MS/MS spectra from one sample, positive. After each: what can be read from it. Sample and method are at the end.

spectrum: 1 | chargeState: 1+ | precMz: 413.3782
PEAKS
57.0704 27 (C4H9+)
69.0703 33 (C5H9+)
71.0859 14 (C5H11+)
81.0703 56 (C6H9+)
83.0857 29 (C6H11+)
85.1014 16 (C6H13+)
95.0857 61 (C7H11+)
97.0651 29
97.1012 16 (C7H13+)
105.0705 16 (C8H9+)
107.0854 14 (C8H11+)
109.1015 44 (C8H13+)
111.1170 13 (C8H15+)
121.1017 12 (C9H13+)
123.1172 29 (C9H15+)
133.1014 36 (C10H13+)
135.1173 36 (C10H15+)
145.1013 34 (C11H13+)
147.1171 40 (C11H15+)
159.1174 76 (C12H15+)
161.1329 37 (C12H17+)
173.1328 32 (C13H17+)
177.1273 13 (C12H17O+)
201.1651 15 (C15H21+)
213.1649 17 (C16H21+)
395.3683 100 (C29H47+)
396.3730 13
413.3798 98 (C29H49O+ (precursor))
Call: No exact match. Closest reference: 7alpha-Hydroxycholesterol, CC(C)CCCC(C)C1CCC2C3C(O)C=C4CC(O)CCC4(C)C3CCC12C ([M+H-H2O]+ 385.3465), shifted by +28.0313 (+C2H4). (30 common, 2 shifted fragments) That gives C29H49O+. The link is tentative. RT = 0.0 min

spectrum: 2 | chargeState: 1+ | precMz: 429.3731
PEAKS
51.0438 4
57.0704 9 (C4H9+)
69.0702 11 (C5H9+)
71.0861 7 (C5H11+)
76.9380 5
81.0702 21 (C6H9+)
83.0856 6 (C6H11+)
85.1018 7 (C6H13+)
92.0186 5
95.0857 25 (C7H11+)
107.8771 5
109.1014 5 (C8H13+)
111.1171 6 (C8H15+)
123.1164 7 (C9H15+)
133.1013 9 (C10H13+)
133.1526 5
140.0447 5
147.1171 10 (C11H15+)
159.1173 8 (C12H15+)
163.1484 8 (C12H19+)
171.1149 6
175.1115 11 (C12H15O+)
276.3396 6
393.3524 12 (C29H45+)
411.3631 33 (C29H47O+)
429.3734 100 (C29H49O2+ (precursor))
Call: Ion formula C29H49O2+; adduct and structure open. RT = 0.0 min

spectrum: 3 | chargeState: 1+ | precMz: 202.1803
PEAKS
62.0606 18 (C2H8NO+)
85.0651 3 (C5H9O+)
102.0915 51 (C5H12NO+)
123.1172 2 (C9H15+)
146.1177 2 (C7H16NO2+)
185.1366 8
202.1805 100 (C11H24NO2+ (precursor))
Call: 4-Hydroxy-1-(2-hydroxyethyl)-2,2,6,6-tetramethylpiperidine, C11H23NO2, [M+H]+, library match (level 2). SMILES CC1(C)CC(O)CC(C)(C)N1CCO. RT = 0.3 min

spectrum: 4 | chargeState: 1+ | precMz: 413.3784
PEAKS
57.0704 14 (C4H9+)
69.0703 16 (C5H9+)
71.0860 17 (C5H11+)
81.0701 40 (C6H9+)
83.0858 15 (C6H11+)
85.1017 13 (C6H13+)
95.0856 46 (C7H11+)
105.0702 9 (C8H9+)
107.0858 14 (C8H11+)
109.0652 11 (C7H9O+)
109.1014 32 (C8H13+)
111.1169 14 (C8H15+)
119.0856 9 (C9H11+)
121.1016 17 (C9H13+)
123.1177 15 (C9H15+)
135.1175 14 (C10H15+)
145.1014 26 (C11H13+)
147.1169 17 (C11H15+)
149.1329 9 (C11H17+)
159.1175 53 (C12H15+)
161.1328 17 (C12H17+)
173.1328 27 (C13H17+)
187.1487 12 (C14H19+)
213.1646 15 (C16H21+)
241.1977 12
395.3679 100 (C29H47+)
396.3731 10
413.3810 92 (C29H49O+ (precursor))
Call: Ion formula C29H49O+; adduct and structure open. Class: Steroids and steroid derivatives. RT = 1.0 min

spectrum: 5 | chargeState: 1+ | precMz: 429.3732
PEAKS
57.0705 10 (C4H9+)
61.0116 6
67.0547 7 (C5H7+)
69.0704 8 (C5H9+)
71.0858 16 (C5H11+)
81.0700 27 (C6H9+)
83.0858 8 (C6H11+)
95.0855 26 (C7H11+)
97.1017 12 (C7H13+)
107.0854 9 (C8H11+)
119.0859 7 (C9H11+)
121.1011 8 (C9H13+)
123.1165 9 (C9H15+)
130.0539 6
133.1012 12 (C10H13+)
135.1169 6 (C10H15+)
145.1011 6 (C11H13+)
147.1165 8 (C11H15+)
159.1174 7 (C12H15+)
175.1121 11 (C12H15O+)
210.1460 8
393.3522 9 (C29H45+)
411.3610 28 (C29H47O+)
429.3742 100 (C29H49O2+ (precursor))
Call: C29H49O2+; most likely C29H48O2 as [M+H]+. No structure assigned. Class: Steroids and steroid derivatives. RT = 1.1 min.
Candidates for C29H48O2 [M+H]+, with the chance of each: 46% CCC(CCC(C)C1CCC2C3C(=O)C=C4CC(O)CCC4(C)C3CCC12C)C(C)C; 8% Stigmastane-3,6-dione, CCC(CCC(C)C1CCC2C3CC(=O)C4CC(=O)CCC4(C)C3CCC12C)C(C)C; 4% CCC(CCC(C)C1CCC2C3C(C=O)=C4CC(O)CCC4(C)C3CCC12C)C(C)C; 3% CCC(CCC(C)C1CCC2C3C(=O)C(=O)C4CCCCC4(C)C3CCC12C)C(C)C; 39% something else

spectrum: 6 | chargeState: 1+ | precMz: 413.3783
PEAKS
57.0706 12 (C4H9+)
69.0703 22 (C5H9+)
81.0703 31 (C6H9+)
83.0855 18 (C6H11+)
85.1014 11 (C6H13+)
95.0857 46 (C7H11+)
97.0649 24 (C6H9O+)
105.0700 23 (C8H9+)
107.0858 21 (C8H11+)
109.1015 24 (C8H13+)
111.1172 11 (C8H15+)
121.1013 19 (C9H13+)
123.1168 11 (C9H15+)
133.1014 26 (C10H13+)
135.1169 12 (C10H15+)
145.1014 22 (C11H13+)
147.1165 24 (C11H15+)
159.1170 45 (C12H15+)
161.1331 20 (C12H17+)
173.1328 12 (C13H17+)
187.1480 20 (C14H19+)
199.1482 12 (C15H19+)
201.1646 10 (C15H21+)
213.1645 11 (C16H21+)
255.2123 12 (C19H27+)
395.3686 75 (C29H47+)
396.3711 9
413.3786 100 (C29H49O+ (precursor))
Call: Ion formula C29H49O+; adduct and structure open. Class: Steroids and steroid derivatives. RT = 1.6 min

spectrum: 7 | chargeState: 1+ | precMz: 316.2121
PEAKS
62.0606 5 (C2H8NO+)
81.0702 5 (C6H9+)
102.0916 100 (C5H12NO+)
115.0391 4
123.1170 21 (C9H15+)
316.2125 32 (C16H30NO5+ (precursor))
Call: C16H30NO5+; most likely C16H29NO5 as [M+H]+. No structure assigned. Class: Fatty Acyls. RT = 1.9 min.
Candidates for C16H29NO5 [M+H]+, with the chance of each: 11% COC(=O)CCC(=O)OCCN1C(C)(C)CC(O)CC1(C)C; 3% CC1(C)CC(OC(=O)CCCC(=O)O)CC(C)(C)N1CCO (in silico); 3% COC(=O)CCC(=O)OC1CC(C)(C)N(CCO)C(C)(C)C1 (in silico); 83% something else

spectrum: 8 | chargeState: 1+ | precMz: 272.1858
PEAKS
58.0657 100 (C3H8N+)
81.0702 10 (C6H9+)
84.0811 8 (C5H10N+)
115.0392 7 (C5H7O3+)
123.1170 31 (C9H15+)
140.1436 7 (C9H18N+)
272.1860 90 (C14H26NO4+ (precursor))
Call: C14H26NO4+; most likely C14H25NO4 as [M+H]+. No structure assigned. RT = 2.2 min.
Candidates for C14H25NO4 [M+H]+, with the chance of each: 25% COC(=O)CCC(=O)OC1CC(C)(C)NC(C)(C)C1; 23% CC1(C)CC(OC(=O)CCCC(=O)O)CC(C)(C)N1; 4% CC(CC(=O)OC1CC(C)(C)NC(C)(C)C1)C(=O)O; 48% something else

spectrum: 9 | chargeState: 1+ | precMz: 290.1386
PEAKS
82.0654 8 (C5H8N+)
105.0337 17 (C7H5O+ benzoyl)
124.1123 3 (C8H14N+)
150.0916 6 (C9H12NO+)
168.1022 100 (C9H14NO2+ (*C1CC2CCC(C1C(=O)O)N2C))
169.1056 6
272.1283 3 (C16H18NO3+)
290.1389 62 (C16H20NO4+ (precursor))
Call: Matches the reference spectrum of Benzoylecgonine. Formula C16H19NO4, ion [M+H]+, structure CN1C2CCC1C(C(=O)O)C(OC(=O)c1ccccc1)C2. RT = 2.5 min

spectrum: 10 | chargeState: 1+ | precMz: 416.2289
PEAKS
81.0702 13 (C6H9+)
84.0811 9 (C5H10N+)
89.0600 26 (C4H9O2+)
95.0858 4
99.0443 6 (C5H7O2+)
102.0916 8 (C5H12NO+)
115.0390 7 (C5H7O3+)
123.1171 41 (C9H15+)
133.0862 12 (C6H13O3+)
159.0656 32 (C7H11O4+)
176.0922 5 (C7H14NO4+)
202.1075 14 (C9H16NO4+)
216.1237 100 (C10H18NO4+)
217.1263 7
416.2291 32 (C20H34NO8+ (precursor))
Call: C20H34NO8+; most likely C20H33NO8 as [M+H]+. No structure assigned. RT = 2.6 min

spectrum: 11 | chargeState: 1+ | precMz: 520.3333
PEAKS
87.0444 10 (C4H7O2+)
89.0599 100 (C4H9O2+ (*CCOCCO))
133.0861 50 (C6H13O3+ (*CCOCCOCCO))
177.1123 15 (C8H17O4+ (*CCOCCOCCOCCO))
Call: Neutral formula C22H46O12 ([M+NH4]+); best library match undecaethylene glycol, SMILES OCCOCCOCCOCCOCCOCCOCCOCCOCCOCCOCCO. RT = 2.8 min

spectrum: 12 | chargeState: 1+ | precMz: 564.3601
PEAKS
87.0443 10 (C4H7O2+)
89.0599 100 (C4H9O2+ (*CCOCCO))
133.0863 57 (C6H13O3+ (*CCOCCOCCO))
177.1123 12 (C8H17O4+ (*CCOCCOCCOCCO))
Call: [M+NH4]+ of C24H50O13: dodecaethylene glycol, OCCOCCOCCOCCOCCOCCOCCOCCOCCOCCOCCOCCO. Class: Organooxygen compounds. RT = 2.9 min.
Candidates for C24H50O13 [M+NH4]+, with the chance of each: 96% dodecaethylene glycol, OCCOCCOCCOCCOCCOCCOCCOCCOCCOCCOCCOCCO; 4% something else

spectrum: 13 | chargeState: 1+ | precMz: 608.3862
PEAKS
87.0444 5 (C4H7O2+)
89.0599 100 (C4H9O2+ (*CCOCCO))
91.9319 4
133.0861 59 (C6H13O3+ (*CCOCCOCCO))
177.1125 20 (C8H17O4+ (*CCOCCOCCOCCO))
213.7670 4
466.2768 4
Call: [M+NH4]+ of C26H54O14: HO-PEG13-OH, OCCOCCOCCOCCOCCOCCOCCOCCOCCOCCOCCOCCOCCO. Class: Organooxygen compounds. RT = 3.0 min.
Candidates for C26H54O14 [M+NH4]+, with the chance of each: 96% HO-PEG13-OH, OCCOCCOCCOCCOCCOCCOCCOCCOCCOCCOCCOCCOCCO; 4% something else

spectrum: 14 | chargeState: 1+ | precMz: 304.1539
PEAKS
82.0653 14 (C5H8N+)
105.0336 7 (C7H5O+ benzoyl)
108.0809 4 (C7H10N+)
119.0493 3 (C8H7O+)
150.0915 8 (C9H12NO+)
182.1178 100 (C10H16NO2+ (*C1CC2CCC(C1C(=O)OC)N2C))
183.1212 6
304.1543 52 (C17H22NO4+ (precursor))
Call: Putatively Cocaine (C17H21NO4, [M+H]+): COC(=O)C1C(OC(=O)c2ccccc2)CC2CCC1N2C Isomers are not excluded. RT = 3.0 min

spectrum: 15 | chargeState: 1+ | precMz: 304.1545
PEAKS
82.0655 8 (C5H8N+)
105.0339 5 (C7H5O+ benzoyl)
108.0809 4 (C7H10N+)
150.0918 4 (C9H12NO+)
182.1179 100 (C10H16NO2+ (*C1CC2CCC(C1C(=O)OC)N2C))
183.1214 3
208.8836 11
226.8946 14
304.1548 52 (C17H22NO4+ (precursor))
Call: Neutral formula C17H21NO4 ([M+H]+); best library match Cocaine, SMILES COC(=O)C1C(OC(=O)c2ccccc2)CC2CCC1N2C. No standard was run, so an isomer is possible. Belongs to Benzene and substituted derivatives. RT = 3.5 min

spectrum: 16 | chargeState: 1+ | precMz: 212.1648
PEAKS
55.0547 11 (C4H7+)
57.0704 8 (C4H9+)
67.0547 18 (C5H7+)
69.0703 31 (C5H9+)
72.0810 7
81.0701 26 (C6H9+)
83.0858 41 (C6H11+)
84.9600 8
85.0649 4 (C5H9O+)
93.0700 31 (C7H9+)
95.0857 13 (C7H11+)
97.0650 14 (C6H9O+)
97.1015 4 (C7H13+)
100.0760 8
107.0858 24 (C8H11+)
109.1012 4 (C8H13+)
111.0807 10 (C7H11O+)
114.0916 11 (C6H12NO+)
121.1013 15 (C9H13+)
125.1328 4 (C9H17+)
149.1328 70 (C11H17+)
159.1171 10 (C12H15+)
166.1594 92 (C11H20N+)
167.1435 22 (C11H19O+)
177.1275 4
184.1702 15
194.1547 8
212.1650 100 (C12H22NO2+ (precursor))
Call: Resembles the [M+H-H2O]+ spectrum of Dodecanedioic acid (O=C(O)CCCCCCCCCCC(=O)O, m/z 213.1485); the precursor differs by +HN -O. (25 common, 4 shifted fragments) Ion formula C12H22NO2+. The formula is firmer than the structure. RT = 3.9 min

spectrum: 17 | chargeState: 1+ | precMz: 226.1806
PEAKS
55.0548 12 (C4H7+)
57.0704 11 (C4H9+)
67.0546 11 (C5H7+)
69.0704 19 (C5H9+)
71.0859 8 (C5H11+)
79.0545 8 (C6H7+)
81.0701 39 (C6H9+)
83.0858 36 (C6H11+)
93.0699 13 (C7H9+)
95.0857 30 (C7H11+)
97.0651 9 (C6H9O+)
97.1014 30 (C7H13+)
107.0858 25 (C8H11+)
111.0806 8 (C7H11O+)
114.0917 5 (C6H12NO+)
121.1014 20 (C9H13+)
124.1123 11 (C8H14N+)
131.0852 8
138.1278 8 (C9H16N+)
163.1486 43 (C12H19+)
173.1329 11
180.1750 81 (C12H22N+)
181.1589 14 (C12H21O+)
198.1854 10
203.9386 12
208.1698 9
221.9058 8
226.1808 100 (C13H24NO2+ (precursor))
Call: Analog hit: FA 13:1;O2 | [M+H-H2O]+ | delta -0.9840 | +HN -O. 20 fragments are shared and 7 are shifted. Ion formula C13H24NO2+. Reads as O replaced by NH (such as acid to amide). Treat the relationship as a lead only. RT = 4.3 min

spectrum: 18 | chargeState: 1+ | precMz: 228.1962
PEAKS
57.0703 11 (C4H9+)
65.8837 11
67.0546 26 (C5H7+)
69.0704 17 (C5H9+)
81.0702 58 (C6H9+)
83.0858 70 (C6H11+)
84.9600 94
93.0704 15 (C7H9+)
95.0857 100 (C7H11+)
97.0646 15 (C6H9O+)
97.1015 47 (C7H13+)
102.9703 19
103.8729 11
106.1010 10
109.1014 67 (C8H13+)
111.0803 14 (C7H11O+)
133.1007 13 (C10H13+)
175.1484 77 (C13H19+)
190.9148 13
193.1581 16
208.9259 20
210.1853 18 (C13H24NO+)
Call: Ion formula C13H26NO2+; adduct and structure open. RT = 4.6 min.
Candidates for C13H25NO2 [M+H]+, with the chance of each: 43% 13-aminotridec-8-enoic acid, NCCCCC=CCCCCCCC(=O)O; 57% something else

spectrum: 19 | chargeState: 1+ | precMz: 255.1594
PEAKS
57.0704 11 (C4H9+)
83.0858 4
84.9598 7
95.0857 5 (C7H11+)
109.1013 21 (C8H13+)
125.0966 6 (C8H13O+)
135.0804 4 (C9H11O+)
137.0959 7 (C9H13O+)
139.0758 11 (C8H11O2+)
149.1325 13 (C11H17+)
151.1484 14 (C11H19+)
167.1439 10 (C11H19O+)
191.1433 5 (C13H19O+)
193.1592 5 (C13H21O+)
195.1383 100 (C12H19O2+)
196.1416 7
232.9280 4
255.1600 6 (C14H23O4+ (precursor))
Call: Ion formula C14H23O4+; adduct and structure open. RT = 4.8 min

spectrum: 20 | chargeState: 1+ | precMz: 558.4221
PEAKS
57.0340 6 (C3H5O+)
59.0497 100 (C3H7O+)
117.0911 34 (C6H13O2+)
175.1329 14 (C9H19O3+)
Call: [M+NH4]+ of C27H56O10: PPG (9), CC(O)COC(C)COC(C)COC(C)COC(C)COC(C)COC(C)COC(C)COC(C)CO. Class: Organooxygen compounds. RT = 4.9 min.
Candidates for C27H56O10 [M+NH4]+, with the chance of each: 97% PPG (9), CC(O)COC(C)COC(C)COC(C)COC(C)COC(C)COC(C)COC(C)COC(C)CO; 3% something else

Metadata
Mass spectrometer: Q Exactive
Method: C18 RP-UHPLC Q Exactive positive
Run type: blank
Dataset: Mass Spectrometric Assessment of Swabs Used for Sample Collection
